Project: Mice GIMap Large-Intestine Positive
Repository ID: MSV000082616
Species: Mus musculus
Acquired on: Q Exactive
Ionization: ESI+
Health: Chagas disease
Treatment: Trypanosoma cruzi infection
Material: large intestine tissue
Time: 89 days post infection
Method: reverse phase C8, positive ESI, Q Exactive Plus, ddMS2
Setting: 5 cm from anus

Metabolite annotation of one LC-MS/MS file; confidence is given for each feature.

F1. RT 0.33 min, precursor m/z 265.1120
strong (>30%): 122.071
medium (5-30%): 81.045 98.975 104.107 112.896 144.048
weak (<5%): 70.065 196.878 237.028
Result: Composition C12H17N4OS+; not identified further. Likely class: Diazines. Confidence 1.00.
Fragment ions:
144.048 C6H10NOS+
122.071 C6H8N3+
81.045 C4H5N2+
70.065 C4H8N+

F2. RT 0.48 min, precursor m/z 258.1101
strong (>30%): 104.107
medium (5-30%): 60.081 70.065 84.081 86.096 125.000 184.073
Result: Not annotated.

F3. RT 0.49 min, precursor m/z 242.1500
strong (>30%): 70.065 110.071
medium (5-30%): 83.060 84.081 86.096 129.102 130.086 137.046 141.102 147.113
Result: Composition C11H20N3O3+; not identified further. This ion alone may not settle the call. Confidence 0.94.
Fragment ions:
147.113 C6H15N2O2+ loss of C5H5NO
141.102 C7H13N2O+
130.086 C6H12NO2+
129.102 C6H13N2O+
110.071 C5H8N3+
86.096 C5H12N+
84.081 C5H10N+
83.060 C4H7N2+
70.065 C4H8N+

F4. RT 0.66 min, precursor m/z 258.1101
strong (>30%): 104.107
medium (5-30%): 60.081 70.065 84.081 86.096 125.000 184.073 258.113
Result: Unassigned.

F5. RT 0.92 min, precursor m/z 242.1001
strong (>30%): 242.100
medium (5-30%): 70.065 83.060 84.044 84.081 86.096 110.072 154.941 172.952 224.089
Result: Ion C9H17NNaO5+, likely [M+Na]+ of C9H17NO5; structure open. Confidence 0.96.
Fragment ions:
242.100 precursor
224.089 C9H15NNaO4+ loss of H2O
86.096 C5H12N+
84.081 C5H10N+
84.044 C4H6NO+
70.065 C4H8N+
Possible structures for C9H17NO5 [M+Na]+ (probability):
pantothenic acid, CC(C)(CO)C(O)C(=O)NCCC(=O)O 36%
CC(C)(CO)C(O)C(=O)OCCC(N)=O 4%
other 60%

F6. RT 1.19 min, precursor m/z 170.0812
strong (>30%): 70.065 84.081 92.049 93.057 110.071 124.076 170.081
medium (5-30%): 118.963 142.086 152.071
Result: Composition C8H12NO3+; not identified further. Confidence 0.98.
Fragment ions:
170.081 precursor
152.071 C8H10NO2+ loss of H2O
142.086 C7H12NO2+ loss of CO
124.076 C7H10NO+ loss of CH2O2
93.057 C6H7N+•
92.049 C6H6N+ loss of C2H6O3
84.081 C5H10N+ loss of C3H2O3
70.065 C4H8N+

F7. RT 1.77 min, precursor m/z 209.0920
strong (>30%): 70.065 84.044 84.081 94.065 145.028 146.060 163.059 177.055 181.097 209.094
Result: Not annotated.

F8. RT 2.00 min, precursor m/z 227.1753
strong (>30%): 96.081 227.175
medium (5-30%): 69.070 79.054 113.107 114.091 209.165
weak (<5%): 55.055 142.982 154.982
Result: Composition C12H23N2O2+; not identified further. Confidence 0.99.
Fragment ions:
227.175 precursor
209.165 C12H21N2O+ loss of H2O
114.091 C6H12NO+
113.107 C6H13N2+
96.081 C6H10N+
79.054 C6H7+
69.070 C5H9+
55.055 C4H7+
